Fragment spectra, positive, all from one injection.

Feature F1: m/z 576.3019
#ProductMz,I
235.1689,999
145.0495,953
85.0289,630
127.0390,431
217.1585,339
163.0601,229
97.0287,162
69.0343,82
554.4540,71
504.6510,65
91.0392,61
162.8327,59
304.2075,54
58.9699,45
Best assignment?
C27H46NO12+; most likely C27H42O12 as [M+NH4]+. No structure assigned. Likely class: Prenol lipids. Confidence 0.99. Observed at 6.2 min.
Assigned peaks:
  304.2075 = C22H26N+
  235.1689 = C15H23O2+
  217.1585 = C15H21O+
  163.0601 = C6H11O5+
  145.0495 = C6H9O4+
  127.0390 = C6H7O3+
  97.0287 = C5H5O2+
  91.0392 = C3H7O3+
  85.0289 = C4H5O2+
  69.0343 = C4H5O+

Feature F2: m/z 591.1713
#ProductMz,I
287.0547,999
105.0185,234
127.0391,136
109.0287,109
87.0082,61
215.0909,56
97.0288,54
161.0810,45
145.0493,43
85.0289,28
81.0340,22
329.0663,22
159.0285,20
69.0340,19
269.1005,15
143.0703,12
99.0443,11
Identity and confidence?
Composition C28H31O14+; not identified further. Likely class: Flavonoids. Confidence 0.99. Observed at 6.2 min.
Assigned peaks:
  287.0547 = C15H11O6+
  215.0909 = C10H15O5+
  161.0810 = C7H13O4+
  145.0493 = C6H9O4+
  127.0391 = C6H7O3+
  109.0287 = C6H5O2+
  105.0185 = C3H5O4+
  97.0288 = C5H5O2+
  87.0082 = C3H3O3+

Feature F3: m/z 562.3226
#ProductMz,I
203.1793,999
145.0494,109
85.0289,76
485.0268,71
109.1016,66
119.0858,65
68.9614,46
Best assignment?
C27H48NO11+; most likely C27H44O11 as [M+NH4]+. No structure assigned. Confidence 0.91. Observed at 6.4 min.
Assigned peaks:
  203.1793 = C15H23+
  145.0494 = C6H9O4+
  119.0858 = C9H11+
  109.1016 = C8H13+
  85.0289 = C4H5O2+

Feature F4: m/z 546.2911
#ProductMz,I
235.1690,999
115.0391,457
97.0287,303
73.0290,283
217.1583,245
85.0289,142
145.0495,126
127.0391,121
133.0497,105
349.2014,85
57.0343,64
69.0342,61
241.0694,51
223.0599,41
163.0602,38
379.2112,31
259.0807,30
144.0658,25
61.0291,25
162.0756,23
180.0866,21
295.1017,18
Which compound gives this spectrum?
C26H44NO11+; most likely C26H40O11 as [M+NH4]+. No structure assigned. Likely class: Prenol lipids. Confidence 0.99. Observed at 6.5 min.
Assigned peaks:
  349.2014 = C20H29O5+
  235.1690 = C15H23O2+
  223.0599 = C11H11O5+
  217.1583 = C15H21O+
  145.0495 = C6H9O4+
  133.0497 = C5H9O4+
  127.0391 = C6H7O3+
  115.0391 = C5H7O3+
  97.0287 = C5H5O2+
  85.0289 = C4H5O2+
  73.0290 = C3H5O2+
  69.0342 = C4H5O+
  57.0343 = C3H5O+

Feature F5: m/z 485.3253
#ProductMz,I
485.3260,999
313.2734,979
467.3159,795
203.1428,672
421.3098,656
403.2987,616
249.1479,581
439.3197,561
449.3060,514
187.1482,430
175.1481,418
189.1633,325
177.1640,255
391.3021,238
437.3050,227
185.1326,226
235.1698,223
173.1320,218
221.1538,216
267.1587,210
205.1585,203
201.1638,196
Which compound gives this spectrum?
Composition C30H45O5+; not identified further. Confidence 0.99. Observed at 7.3 min.
Assigned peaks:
  485.3260 = precursor
  467.3159 = C30H43O4+ loss of H2O
  449.3060 = C30H41O3+ loss of 2 H2O
  439.3197 = C29H43O3+ loss of CH2O2
  437.3050 = C29H41O3+ loss of CH4O2
  421.3098 = C29H41O2+ loss of CH2O2 + H2O
  403.2987 = C29H39O+ loss of CH6O4
  313.2734 = C19H37O3+
  267.1587 = C15H23O4+
  249.1479 = C15H21O3+
  235.1698 = C15H23O2+
  221.1538 = C14H21O2+
  205.1585 = C14H21O+
  203.1428 = C14H19O+
  201.1638 = C15H21+
  189.1633 = C14H21+
  187.1482 = C14H19+
  185.1326 = C14H17+
  177.1640 = C13H21+
  175.1481 = C13H19+
  173.1320 = C13H17+

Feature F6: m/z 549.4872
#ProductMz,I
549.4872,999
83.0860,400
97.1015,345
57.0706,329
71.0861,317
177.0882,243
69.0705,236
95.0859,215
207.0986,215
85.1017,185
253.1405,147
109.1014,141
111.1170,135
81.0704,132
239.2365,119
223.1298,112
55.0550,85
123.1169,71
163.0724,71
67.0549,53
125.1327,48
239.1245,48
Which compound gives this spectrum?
Composition C35H65O4+; not identified further. Confidence 0.97. Observed at 7.5 min.
Assigned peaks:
  549.4872 = precursor
  239.2365 = C16H31O+
  125.1327 = C9H17+
  123.1169 = C9H15+
  111.1170 = C8H15+
  109.1014 = C8H13+
  97.1015 = C7H13+
  95.0859 = C7H11+
  85.1017 = C6H13+
  83.0860 = C6H11+
  81.0704 = C6H9+
  71.0861 = C5H11+
  69.0705 = C5H9+
  67.0549 = C5H7+
  57.0706 = C4H9+
  55.0550 = C4H7+

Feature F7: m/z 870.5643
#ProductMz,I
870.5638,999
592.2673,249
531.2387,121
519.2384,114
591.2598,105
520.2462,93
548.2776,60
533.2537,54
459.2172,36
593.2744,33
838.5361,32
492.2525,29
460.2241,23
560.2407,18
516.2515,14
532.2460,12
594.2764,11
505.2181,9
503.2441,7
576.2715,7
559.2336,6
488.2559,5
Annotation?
Unassigned. Observed at 7.6 min.

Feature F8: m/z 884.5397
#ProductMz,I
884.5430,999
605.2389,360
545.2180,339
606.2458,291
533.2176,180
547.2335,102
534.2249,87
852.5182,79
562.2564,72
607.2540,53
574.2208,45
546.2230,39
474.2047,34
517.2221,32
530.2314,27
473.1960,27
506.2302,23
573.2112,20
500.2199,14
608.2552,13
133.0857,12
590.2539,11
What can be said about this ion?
Unassigned. Observed at 8.1 min.

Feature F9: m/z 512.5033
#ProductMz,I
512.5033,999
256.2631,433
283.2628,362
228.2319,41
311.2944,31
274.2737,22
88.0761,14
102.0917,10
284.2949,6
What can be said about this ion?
Composition C32H66NO3+; not identified further. Confidence 0.99. Observed at 8.1 min.
Assigned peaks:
  512.5033 = precursor
  311.2944 = C20H39O2+
  283.2628 = C18H35O2+
  274.2737 = C16H36NO2+
  256.2631 = C16H34NO+
  228.2319 = C14H30NO+

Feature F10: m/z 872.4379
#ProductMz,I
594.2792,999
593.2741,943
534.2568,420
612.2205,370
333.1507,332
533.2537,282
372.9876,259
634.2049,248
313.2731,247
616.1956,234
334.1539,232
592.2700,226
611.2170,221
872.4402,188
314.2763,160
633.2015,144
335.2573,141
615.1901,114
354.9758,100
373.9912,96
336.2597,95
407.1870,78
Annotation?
No confident match or formula. Observed at 8.5 min.

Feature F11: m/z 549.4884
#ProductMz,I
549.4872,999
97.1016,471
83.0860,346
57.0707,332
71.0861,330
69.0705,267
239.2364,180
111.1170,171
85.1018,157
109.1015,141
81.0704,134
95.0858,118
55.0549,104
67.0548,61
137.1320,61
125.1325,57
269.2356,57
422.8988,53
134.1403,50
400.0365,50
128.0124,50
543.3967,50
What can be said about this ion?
Composition C35H65O4+; not identified further. Confidence 0.97. Observed at 8.5 min.
Assigned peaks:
  549.4872 = precursor
  239.2364 = C16H31O+
  137.1320 = C10H17+
  125.1325 = C9H17+
  111.1170 = C8H15+
  109.1015 = C8H13+
  97.1016 = C7H13+
  95.0858 = C7H11+
  85.1018 = C6H13+
  83.0860 = C6H11+
  81.0704 = C6H9+
  71.0861 = C5H11+
  69.0705 = C5H9+
  67.0548 = C5H7+
  57.0707 = C4H9+
  55.0549 = C4H7+

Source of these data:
Species: Paeonia
Acquired on: Orbitrap Fusion
Sample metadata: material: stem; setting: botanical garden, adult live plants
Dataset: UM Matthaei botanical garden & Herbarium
